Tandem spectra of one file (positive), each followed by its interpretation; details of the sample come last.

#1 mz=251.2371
251.2369:100 (C17H31O+ precursor) / 95.0856:75 (C7H11+) / 69.0702:70 (C5H9+) / 153.1275:63 (C10H17O+ (C7H14 lost)) / 169.1587:50 (C11H21O+ (C6H10 lost)) / 81.0701:50 (C6H9+) / 83.0857:38 (C6H11+) / 109.1013:33 (C8H13+) / 67.0546:30 (C5H7+) / 55.0184:26 (C3H3O+) / 121.1013:25 / 135.1167:24 / 93.0699:22 (C7H9+) / 107.0856:22 (C8H11+) / 97.1013:22 (C7H13+) / 57.0704:20 (C4H9+) / 55.0548:19 (C4H7+) / 57.0340:18 (C3H5O+) / 83.0493:16 (C5H7O+) / 220.1093:15 / 71.0859:15 (C5H11+) / 157.1013:14 / 181.0861:13 / 79.0545:13 (C6H7+) / 97.0650:11 (C6H9O+) / 123.1167:10 (C9H15+) / 223.1315:9 / 205.0858:9
What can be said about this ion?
Likely formula C17H30O ([M+H]+, ion C17H31O+). Class: Organooxygen compounds. Observed at 474 s.
Ranked candidates for C17H30O [M+H]+: 11% CCCCCCCCC(=O)C=CC1CCCCC1 (in silico); 89% none of these

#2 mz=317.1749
193.0496:100 (C10H9O4+) / 317.1750:47 (C19H25O4+ precursor) / 175.0390:12 (C10H7O3+) / 69.0702:2 / 211.0602:2 / 95.0855:2
What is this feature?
Composition C19H25O4+; not identified further. Observed at 476 s.

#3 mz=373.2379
193.0496:100 (C10H9O4+) / 317.1750:94 (C19H25O4+ (C4H8 lost)) / 249.1125:81 (C14H17O4+) / 181.0494:12 (C9H9O4+) / 373.2373:11 (C23H33O4+ precursor) / 69.0702:6 (C5H9+) / 175.0391:6 (C10H7O3+) / 248.1000:3 / 81.0701:2 / 95.0854:2 / 211.0601:2 / 137.1328:2 / 305.1754:2 / 107.0856:1 / 135.1167:1 / 161.0602:1 / 83.0858:1 / 195.0661:1 / 109.1013:1 / 207.0645:1 / 247.0978:1
Best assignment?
Composition C23H33O4+; not identified further. Observed at 477 s.

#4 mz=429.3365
69.0703:100 (C5H9+) / 83.0857:32 (C6H11+) / 411.3260:27 (C28H43O2+ (H2O lost)) / 57.0704:23 (C4H9+) / 95.0856:18 (C7H11+) / 81.0701:16 (C6H9+) / 125.1327:14 (C9H17+) / 107.0858:13 (C8H11+) / 191.1065:12 / 109.1015:12 (C8H13+) / 393.3140:11 (C28H41O+ (2 H2O lost)) / 149.1327:11 (C11H17+) / 121.1009:10 / 145.1016:9 (C11H13+) / 241.1956:9 (C18H25+) / 93.0700:9 (C7H9+) / 133.1012:9 / 173.0962:8 / 159.1167:8 (C12H15+) / 287.2003:8 (C19H27O2+) / 119.0854:7 (C9H11+) / 55.0548:7 (C4H7+) / 105.0700:7 (C8H9+) / 71.0859:7 / 135.1167:7 / 133.0650:7 / 147.1168:7 (C11H15+) / 123.1167:6 (C9H15+)
Best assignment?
C28H44O3, [M+H]+: Ergosterol peroxide or an isomer (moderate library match). CC(C)C(C)C=CC(C)C1CCC2C1(C)CCC1C23C=CC2(CC(O)CCC12C)OO3. (Lipids and lipid-like molecules > Steroids and steroid derivatives). Observed at 479 s.

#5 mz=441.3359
441.3333:100 (C29H45O3+ precursor) / 95.0855:85 (C7H11+) / 69.0703:55 (C5H9+) / 109.1013:55 (C8H13+) / 107.0856:52 (C8H11+) / 81.0701:42 (C6H9+) / 121.1013:38 / 135.1170:38 / 133.1011:34 / 137.1326:29 (C10H17+) / 159.1171:29 (C12H15+) / 83.0857:28 (C6H11+) / 123.1168:25 (C9H15+) / 93.0697:24 (C7H9+) / 149.1329:24 (C11H17+) / 203.1800:23 / 147.1172:23 (C11H15+) / 161.1323:23 (C12H17+) / 105.0700:22 (C8H9+) / 119.0861:21 (C9H11+) / 125.0960:20 / 145.1017:20 (C11H13+) / 173.1329:19 (C13H17+) / 187.1479:19 (C14H19+) / 189.1636:16 (C14H21+) / 157.1014:14 (C12H13+) / 423.3257:14 (C29H43O2+ (H2O lost)) / 191.1793:14
Annotation?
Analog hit: enoxolone | CC1(C(=O)O)CCC2(C)CCC3(C)C(=CC(=O)C4C5(C)CCC(O)C(C)(C)C5CCC43C)C2C1 | [M+H-H2O]+ | delta -12.0000 | -C. That gives C29H45O3+. The formula is firmer than the structure. Observed at 483 s.

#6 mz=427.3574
165.0911:100 (C10H13O2+) / 69.0702:30 (C5H9+) / 83.0857:13 (C6H11+) / 205.1223:12 (C13H17O2+) / 191.1066:9 (C12H15O2+) / 149.0962:8 (C10H13O+) / 81.0701:8 (C6H9+) / 177.0910:7 (C11H13O2+) / 97.1013:7 (C7H13+) / 203.1067:7 (C13H15O2+) / 427.3593:7 (C29H47O2+ precursor) / 57.0704:7 (C4H9+) / 95.0855:7 (C7H11+) / 163.1118:6 (C11H15O+) / 55.0548:6 (C4H7+) / 109.1012:5 (C8H13+) / 111.1169:4 / 71.0859:4 / 175.1118:3 / 219.1381:3 / 137.0961:3 / 123.1168:3 / 189.0909:3 / 231.1382:2 / 67.0546:2 / 203.1428:2 / 189.1274:2 / 201.1274:2
Identity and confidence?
Composition C29H47O2+; not identified further. Class: Prenol lipids. Observed at 485 s.

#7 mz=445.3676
165.0912:100 (C10H13O2+) / 69.0703:26 (C5H9+) / 83.0857:21 (C6H11+) / 205.1225:17 (C13H17O2+) / 399.1805:15 / 427.3586:13 / 191.1068:11 (C12H15O2+) / 97.1013:11 (C7H13+) / 95.0856:11 (C7H11+) / 81.0700:10 (C6H9+) / 203.1064:9 (C13H15O2+) / 163.1118:9 (C11H15O+) / 149.0961:9 (C10H13O+) / 177.0914:9 (C11H13O2+) / 57.0704:8 (C4H9+) / 109.1014:8 (C8H13+) / 71.0859:6 (C5H11+) / 277.1075:5 / 175.1116:5 (C12H15O+) / 111.1170:5 (C8H15+) / 123.1167:5 (C9H15+) / 55.0548:5 (C4H7+) / 189.1272:4 / 107.0857:4 / 231.1381:4 / 121.1013:3 / 173.0961:3 / 219.1376:3
Best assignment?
Composition C29H49O3+; not identified further. Class: Prenol lipids. Observed at 487 s.

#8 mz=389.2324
265.1072:100 (C14H17O5+) / 193.0496:32 (C10H9O4+) / 247.0967:23 (C14H15O4+) / 389.2297:5 (C23H33O5+ precursor) / 223.0958:4 / 85.0287:3 / 205.0489:3 / 229.0863:3 / 69.0703:3 / 299.1651:3 / 181.0496:2 / 95.0857:2 / 205.0853:2 / 197.0444:2 / 207.0656:1 / 72.0812:1 / 135.1166:1 / 151.0389:1 / 163.0753:1 / 187.0762:1 / 161.0595:1 / 107.0855:1 / 219.1009:1 / 159.1166:1 / 109.1015:1 / 105.0701:1 / 137.1328:1 / 321.1678:1
What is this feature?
Composition C23H33O5+; not identified further. Class: Benzopyrans. Observed at 487 s.

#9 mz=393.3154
69.0702:100 (C5H9+) / 375.3048:30 (C28H39+ (H2O lost)) / 83.0857:28 (C6H11+) / 267.1744:27 (C19H23O+) / 95.0856:26 (C7H11+) / 227.1431:25 (C16H19O+) / 393.3109:21 (C28H41O+ precursor) / 81.0701:20 (C6H9+) / 249.1640:20 (C19H21+) / 57.0704:19 (C4H9+) / 109.1012:16 (C8H13+) / 209.1325:15 (C16H17+) / 223.1481:14 (C17H19+) / 241.1590:14 (C17H21O+) / 305.2262:11 (C23H29+ (C5H12O lost)) / 221.1326:11 (C17H17+) / 239.1432:11 (C17H19O+) / 197.1324:10 (C15H17+) / 157.1013:10 (C12H13+) / 251.1794:9 (C19H23+) / 291.2108:9 (C22H27+) / 215.1434:8 (C15H19O+) / 211.1485:8 (C16H19+) / 195.1169:8 (C15H15+) / 125.1326:7 (C9H17+) / 123.1167:7 (C9H15+) / 183.1170:6 (C14H15+) / 55.0548:6 (C4H7+)
Which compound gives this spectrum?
Composition C28H41O+; not identified further. Class: Steroids and steroid derivatives. Observed at 488 s.

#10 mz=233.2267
121.1012:100 / 135.1168:95 / 233.2265:86 (C17H29+ precursor) / 95.0856:61 (C7H11+) / 81.0701:61 (C6H9+) / 67.0546:48 (C5H7+) / 93.0700:39 (C7H9+) / 107.0856:26 (C8H11+) / 149.1326:24 (C11H17+ (C6H12 lost)) / 109.1013:24 (C8H13+) / 79.0545:19 (C6H7+) / 151.1482:16 (C11H19+ (C6H10 lost)) / 69.0703:11 (C5H9+) / 123.1171:9 (C9H15+) / 83.0857:9 (C6H11+) / 137.1325:8 (C10H17+ (C7H12 lost)) / 163.1485:8 (C12H19+ (C5H10 lost)) / 165.1637:5 (C12H21+ (C5H8 lost)) / 177.1632:5 (C13H21+ (C4H8 lost)) / 191.1793:5 (C14H23+ (C3H6 lost)) / 97.1013:5 (C7H13+) / 55.0548:4 (C4H7+) / 57.0705:4 / 91.0541:3 / 145.1008:2 / 159.1171:2 / 147.1169:2 / 133.1012:2
Which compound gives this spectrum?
Composition C17H29+; not identified further. Observed at 488 s.

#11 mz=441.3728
95.0856:100 (C7H11+) / 69.0703:84 (C5H9+) / 109.1013:75 (C8H13+) / 81.0701:68 (C6H9+) / 121.1012:63 / 107.0856:55 (C8H11+) / 135.1168:48 / 123.1169:43 (C9H15+) / 83.0857:43 (C6H11+) / 177.1639:40 (C13H21+) / 219.1742:40 (C15H23O+) / 149.1326:40 (C11H17+) / 133.1013:38 / 147.1170:37 (C11H15+) / 173.1329:37 (C13H17+) / 159.1168:34 (C12H15+) / 119.0856:32 (C9H11+) / 161.1326:31 (C12H17+) / 105.0699:31 (C8H9+) / 137.1325:30 (C10H17+) / 441.3723:29 (C30H49O2+ precursor) / 171.1169:28 (C13H15+) / 145.1016:26 (C11H13+) / 93.0701:25 (C7H9+) / 189.1642:25 (C14H21+) / 163.1482:24 (C12H19+) / 187.1484:24 (C14H19+) / 175.1479:22 (C13H19+)
What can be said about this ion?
Composition C30H49O2+; not identified further. Class: Prenol lipids. Observed at 489 s.

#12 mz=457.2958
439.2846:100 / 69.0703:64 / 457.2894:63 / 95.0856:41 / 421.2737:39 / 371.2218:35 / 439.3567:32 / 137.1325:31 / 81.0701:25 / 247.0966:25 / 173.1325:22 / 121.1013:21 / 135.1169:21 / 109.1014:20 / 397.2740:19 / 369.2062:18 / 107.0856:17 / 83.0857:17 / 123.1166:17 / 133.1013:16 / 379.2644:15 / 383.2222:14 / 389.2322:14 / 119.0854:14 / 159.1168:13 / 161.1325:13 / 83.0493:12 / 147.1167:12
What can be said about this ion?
No annotation. Observed at 490 s.

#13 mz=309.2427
277.2162:100 (C18H29O2+ (CH4O lost)) / 165.1276:46 (C11H17O+) / 309.2418:34 (C19H33O3+ precursor) / 81.0701:30 (C6H9+) / 113.0961:27 (C7H13O+) / 93.0699:25 (C7H9+) / 85.1013:24 (C6H13+) / 95.0856:23 (C7H11+) / 67.0546:23 (C5H7+) / 107.0855:22 (C8H11+) / 95.0492:22 (C6H7O+) / 151.1119:20 (C10H15O+) / 121.1013:18 / 109.1012:18 (C8H13+) / 99.0804:17 (C6H11O+) / 69.0702:17 (C5H9+) / 79.0544:16 (C6H7+) / 83.0857:14 (C6H11+) / 71.0858:14 (C5H11+) / 57.0704:13 (C4H9+) / 125.0959:13 (C8H13O+) / 147.1168:12 (C11H15+) / 97.1012:12 (C7H13+) / 135.1168:12 / 179.1428:11 (C12H19O+) / 55.0548:11 (C4H7+) / 133.1010:10 / 119.0855:10 (C9H11+)
What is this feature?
Composition C19H33O3+; not identified further. Class: Fatty Acyls. Observed at 493 s.

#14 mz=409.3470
409.3477:100 (C29H45O+ precursor) / 95.0856:76 (C7H11+) / 149.1326:68 (C11H17+) / 109.1013:55 (C8H13+) / 121.1013:52 / 81.0701:51 (C6H9+) / 119.0856:45 (C9H11+) / 107.0855:39 (C8H11+) / 159.1168:36 (C12H15+) / 135.1166:35 / 161.1328:34 (C12H17+) / 69.0702:33 (C5H9+) / 93.0699:33 (C7H9+) / 147.1169:33 (C11H15+) / 217.1951:33 (C16H25+) / 123.1168:32 (C9H15+) / 173.1329:26 (C13H17+) / 133.1009:26 / 145.1015:25 (C11H13+) / 189.1636:25 (C14H21+) / 391.3388:25 / 163.1483:24 (C12H19+) / 105.0699:23 (C8H9+) / 83.0858:22 (C6H11+) / 175.1481:20 (C13H19+) / 157.1008:19 (C12H13+) / 97.1011:17 (C7H13+) / 131.0856:17 (C10H11+)
Annotation?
Composition C29H45O+; not identified further. Observed at 498 s.

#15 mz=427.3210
69.0702:100 (C5H9+) / 427.3166:32 (C28H43O3+ precursor) / 135.1168:29 / 83.0857:28 (C6H11+) / 191.1065:21 (C12H15O2+) / 57.0704:20 (C4H9+) / 165.0911:17 / 81.0701:14 (C6H9+) / 95.0856:11 (C7H11+) / 107.0855:11 (C8H11+) / 267.1745:11 (C19H23O+) / 173.0962:10 (C12H13O+) / 109.1011:8 (C8H13+) / 121.1012:8 / 93.0700:8 (C7H9+) / 287.2018:7 / 55.0548:6 (C4H7+) / 147.1168:6 (C11H15+) / 145.1011:6 (C11H13+) / 381.3145:6 / 125.1326:6 / 133.1012:6 / 123.1164:5 (C9H15+) / 161.0959:5 (C11H13O+) / 97.1012:5 (C7H13+) / 399.3263:5 / 285.1845:5 / 149.1329:4 (C11H17+)
Which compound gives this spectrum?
Level 3: related to the [M+H]+ ion of Ergosterol peroxide, CC(C)C(C)C=CC(C)C1CCC2C1(C)CCC1C23C=CC2(CC(O)CCC12C)OO3, with -H2 (-2.0157 Da). So [M+H]+ of C28H42O3. The scaffold is a hypothesis. Observed at 499 s.

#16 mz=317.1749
193.0497:100 (C10H9O4+) / 317.1749:45 (C19H25O4+ precursor) / 175.0391:10 (C10H7O3+) / 69.0703:5 (C5H9+) / 95.0857:3 / 121.1014:2 / 147.1173:2 / 107.0854:2 / 181.0502:2 / 109.1013:2 / 93.0701:2 / 135.1167:2 / 163.1473:1 / 211.0597:1 / 135.0803:1 / 149.1322:1 / 83.0858:1 / 123.1171:1 / 195.0660:1 / 71.0861:1 / 105.0704:1 / 91.0544:1
Annotation?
Composition C19H25O4+; not identified further. Observed at 505 s.

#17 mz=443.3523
165.0912:100 (C10H13O2+) / 95.0856:30 (C7H11+) / 443.3573:28 / 81.0700:22 (C6H9+) / 83.0857:20 (C6H11+) / 109.1013:19 (C8H13+) / 69.0704:19 (C5H9+) / 205.1226:18 (C13H17O2+) / 71.0859:17 (C5H11+) / 57.0704:16 (C4H9+) / 107.0854:16 (C8H11+) / 133.1011:13 / 135.1172:13 / 123.1173:12 (C9H15+) / 145.1012:10 (C11H13+) / 425.3410:10 (C29H45O2+ (H2O lost)) / 121.1012:9 / 149.0961:9 (C10H13O+) / 97.1013:9 (C7H13+) / 147.1169:8 (C11H15+) / 93.0699:8 (C7H9+) / 137.1324:7 (C10H17+) / 159.1170:7 (C12H15+) / 149.1327:7 (C11H17+) / 85.1015:7 (C6H13+) / 163.1476:7 (C12H19+) / 119.0857:6 (C9H11+) / 191.1071:6 (C12H15O2+)
Which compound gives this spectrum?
Composition C29H47O3+; not identified further. Class: Prenol lipids. Observed at 507 s.

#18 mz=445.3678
71.0859:100 (C5H11+) / 57.0704:86 (C4H9+) / 69.0702:80 (C5H9+) / 95.0857:80 (C7H11+) / 83.0857:78 (C6H11+) / 81.0701:78 (C6H9+) / 409.3469:73 (C29H45O+ (2 H2O lost)) / 85.1013:63 (C6H13+) / 427.3594:56 / 97.1013:52 (C7H13+) / 107.0855:51 (C8H11+) / 269.1904:50 / 399.1804:45 / 109.1012:45 (C8H13+) / 123.0804:42 (C8H11O+) / 145.1012:41 (C11H13+) / 445.3713:38 (C29H49O3+ precursor) / 111.1170:37 (C8H15+) / 159.1167:35 (C12H15+) / 277.1073:35 / 123.1171:33 (C9H15+) / 133.1014:33 / 93.0701:32 (C7H9+) / 135.1169:30 / 173.0962:30 (C12H13O+) / 147.1167:29 (C11H15+) / 121.1009:29 / 119.0856:28 (C9H11+)
Identity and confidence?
Composition C29H49O3+; not identified further. Class: Steroids and steroid derivatives. Observed at 510 s.

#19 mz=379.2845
379.2845:100 (C23H39O4+ precursor) / 347.2583:89 (C22H35O3+ (CH4O lost)) / 351.2897:37 (C22H39O3+ (CO lost)) / 137.0598:34 (C8H9O2+) / 57.0704:22 (C4H9+) / 305.2476:21 (C20H33O2+ (C3H6O2 lost)) / 95.0856:19 (C7H11+) / 81.0701:18 (C6H9+) / 319.2634:18 (C21H35O2+ (C2H4O2 lost)) / 85.0650:17 (C5H9O+) / 107.0854:16 (C8H11+) / 111.0441:15 (C6H7O2+) / 135.1166:14 / 69.0703:13 (C5H9+) / 361.2740:12 (C23H37O3+ (H2O lost)) / 263.2010:12 (C17H27O2+) / 109.1012:11 (C8H13+) / 93.0698:11 (C7H9+) / 149.1326:11 (C11H17+) / 177.1278:9 (C12H17O+) / 147.1168:9 (C11H15+) / 135.0807:8 (C9H11O+) / 67.0546:8 (C5H7+) / 121.1013:8 / 123.0805:8 (C8H11O+) / 119.0854:8 (C9H11+) / 165.1278:7 (C11H17O+) / 83.0858:7 (C6H11+)
What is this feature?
Composition C23H39O4+; not identified further. Observed at 515 s.

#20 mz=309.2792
95.0856:100 (C7H11+) / 109.1012:96 (C8H13+) / 81.0701:90 (C6H9+) / 69.0703:79 (C5H9+) / 277.2164:76 / 71.0859:70 (C5H11+) / 83.0857:63 (C6H11+) / 57.0704:61 (C4H9+) / 123.1170:60 (C9H15+) / 97.1013:54 (C7H13+) / 67.0546:41 (C5H7+) / 107.0855:39 (C8H11+) / 93.0701:38 (C7H9+) / 137.1326:33 (C10H17+) / 55.0548:32 (C4H7+) / 121.1014:30 / 151.1117:25 (C10H15O+) / 85.1013:24 (C6H13+) / 147.1171:22 (C11H15+) / 105.0699:22 (C8H9+) / 111.1168:21 (C8H15+) / 99.0804:21 (C6H11O+) / 161.1320:21 (C12H17+) / 133.1014:19 / 79.0544:19 (C6H7+) / 119.0854:19 (C9H11+) / 135.1169:18 / 165.1274:18 (C11H17O+)
What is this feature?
Composition C20H37O2+; not identified further. Class: Fatty Acyls. Observed at 518 s.

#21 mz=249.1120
193.0496:100 (C10H9O4+ (C4H8 lost)) / 249.1122:43 (C14H17O4+ precursor) / 175.0390:15 (C10H7O3+ (C4H10O lost)) / 211.0600:2 / 107.0492:1
Annotation?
Composition C14H17O4+; not identified further. Observed at 519 s.

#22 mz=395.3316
69.0703:100 (C5H9+) / 395.3284:38 (C28H43O+ precursor) / 83.0857:31 (C6H11+) / 57.0704:21 (C4H9+) / 251.1791:20 (C19H23+) / 95.0854:16 (C7H11+) / 377.3226:15 / 293.2271:13 (C22H29+) / 311.2361:12 (C22H31O+ (C6H12 lost)) / 81.0700:11 (C6H9+) / 197.1320:10 (C15H17+) / 109.1012:10 (C8H13+) / 125.1324:9 (C9H17+) / 211.1479:8 (C16H19+) / 213.1641:8 (C16H21+) / 157.1010:7 (C12H13+) / 121.1015:7 / 223.1487:7 (C17H19+) / 107.0856:7 (C8H11+) / 159.1167:7 (C12H15+) / 123.1170:7 (C9H15+) / 253.1956:7 (C19H25+) / 147.1168:7 (C11H15+) / 133.1013:7 / 269.1892:6 (C19H25O+) / 199.1478:6 (C15H19+) / 209.1327:6 (C16H17+) / 131.0856:6 (C10H11+)
What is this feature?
Likely formula C28H42O ([M+H]+, ion C28H43O+). Class: Steroids and steroid derivatives. Observed at 523 s.
Ranked candidates: 18% CC(C)C(C)C=CC(C)C1CC=C2C3=C(CCC21C)C1(C)CCC(O)CC1=CC3 as [M+H]+; 14% Cerevisterol, CC(C)C(C)C=CC(C)C1CCC2C3=CC(O)C4(O)CC(O)CCC4(C)C3CCC21C as [M+H-2H2O]+; 68% none of these

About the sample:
Source given for the study: environmental samples
Instrument: Q Exactive
Sample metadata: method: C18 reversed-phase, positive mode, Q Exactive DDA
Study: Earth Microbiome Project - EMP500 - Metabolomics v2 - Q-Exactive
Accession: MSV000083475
